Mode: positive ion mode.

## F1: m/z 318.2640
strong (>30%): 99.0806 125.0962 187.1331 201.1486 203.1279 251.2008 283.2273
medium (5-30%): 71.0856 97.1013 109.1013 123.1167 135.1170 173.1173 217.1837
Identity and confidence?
Ion formula C17H36NO4+; adduct and structure open. RT 20.5 min.
Fragment ions: 71.0856: C5H11+ | 97.1013: C7H13+ | 99.0806: C6H11O+ | 109.1013: C8H13+ | 123.1167: C9H15+ | 125.0962: C8H13O+ | 135.1170: C10H15+ | 173.1173: C9H17O3+ | 187.1331: C10H19O3+ | 201.1486: C11H21O3+ | 203.1279: C10H19O4+ | 217.1837: C15H23N+• | 251.2008: C16H27O2+ (loss of CH9NO2) | 283.2273: C17H31O3+ (loss of H2O + NH3)

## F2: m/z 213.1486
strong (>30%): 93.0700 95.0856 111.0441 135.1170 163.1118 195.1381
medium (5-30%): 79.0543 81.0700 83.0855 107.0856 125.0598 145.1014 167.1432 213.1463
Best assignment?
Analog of 2-((1S)-1-Hydroxypentyl)-4-methoxy-2,3-dihydropyran-6-one (CCCCC(O)C1CC(OC)=CC(=O)O1); mass difference -1.9793, +CH2 -O. (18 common, 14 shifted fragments) Formula C12H20O3, [M+H]+. The scaffold is a hypothesis. RT 20.6 min.
Fragment ions: 79.0543: C6H7+ | 81.0700: C6H9+ | 83.0855: C6H11+ | 93.0700: C7H9+ | 95.0856: C7H11+ | 107.0856: C8H11+ | 111.0441: C6H7O2+ | 125.0598: C7H9O2+ (loss of C5H12O) | 135.1170: C10H15+ (loss of C2H6O3) | 145.1014: C11H13+ (loss of CH8O3) | 163.1118: C11H15O+ (loss of CH6O2) | 167.1432: C11H19O+ (loss of CH2O2) | 195.1381: C12H19O2+ (loss of H2O) | 213.1463: C12H21O3+ precursor

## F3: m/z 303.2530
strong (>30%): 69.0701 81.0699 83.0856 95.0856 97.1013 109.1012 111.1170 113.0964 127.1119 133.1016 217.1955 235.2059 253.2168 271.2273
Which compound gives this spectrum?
Likely formula C17H34O4 ([M+H]+, ion C17H35O4+). Class: Fatty Acyls. RT 20.6 min.
Fragment ions: 69.0701: C5H9+ | 81.0699: C6H9+ | 83.0856: C6H11+ | 95.0856: C7H11+ | 97.1013: C7H13+ | 109.1012: C8H13+ | 111.1170: C8H15+ | 113.0964: C7H13O+ | 127.1119: C8H15O+ | 133.1016: C10H13+ | 217.1955: C16H25+ (loss of CH10O4) | 235.2059: C16H27O+ (loss of CH8O3) | 253.2168: C16H29O2+ (loss of CH6O2) | 271.2273: C16H31O3+ (loss of CH4O)
Chance of each structure for C17H34O4 [M+H]+: methyl 10,16-dihydroxyhexadecanoate, COC(=O)CCCCCCCCC(O)CCCCCCO: 28% | methyl 9,16-dihydroxyhexadecanoate, COC(=O)CCCCCCCC(O)CCCCCCCO: 14% | methyl 7,16-dihydroxyhexadecanoate, COC(=O)CCCCCC(O)CCCCCCCCCO: 4% | methyl 8,16-dihydroxyhexadecanoate, COC(=O)CCCCCCC(O)CCCCCCCCO: 3% | not listed: 51%

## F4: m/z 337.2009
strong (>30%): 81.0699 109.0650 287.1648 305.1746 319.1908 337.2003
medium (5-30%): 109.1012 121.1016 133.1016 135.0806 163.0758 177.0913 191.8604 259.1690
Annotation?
Ion formula C19H29O5+; adduct and structure open. RT 20.3 min.
Fragment ions: 81.0699: C6H9+ | 109.0650: C7H9O+ | 109.1012: C8H13+ | 133.1016: C10H13+ | 135.0806: C9H11O+ | 163.0758: C10H11O2+ | 177.0913: C11H13O2+ | 259.1690: C17H23O2+ (loss of C2H6O3) | 287.1648: C18H23O3+ (loss of CH6O2) | 305.1746: C18H25O4+ (loss of CH4O) | 319.1908: C19H27O4+ (loss of H2O) | 337.2003: C19H29O5+ precursor

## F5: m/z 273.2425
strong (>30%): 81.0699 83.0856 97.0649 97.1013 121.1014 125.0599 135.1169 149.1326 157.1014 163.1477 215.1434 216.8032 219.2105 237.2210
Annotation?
Likely formula C16H32O3 ([M+H]+, ion C16H33O3+). Class: Fatty Acyls. RT 20.3 min.
Fragment ions: 81.0699: C6H9+ | 83.0856: C6H11+ | 97.0649: C6H9O+ | 97.1013: C7H13+ | 135.1169: C10H15+ | 149.1326: C11H17+ | 219.2105: C16H27+ (loss of 3 H2O) | 237.2210: C16H29O+ (loss of 2 H2O)

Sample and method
Source given for the study: environmental samples
Sample: material: algae extract; method: laboratory 24; extract: PPL solid-phase extraction
Study: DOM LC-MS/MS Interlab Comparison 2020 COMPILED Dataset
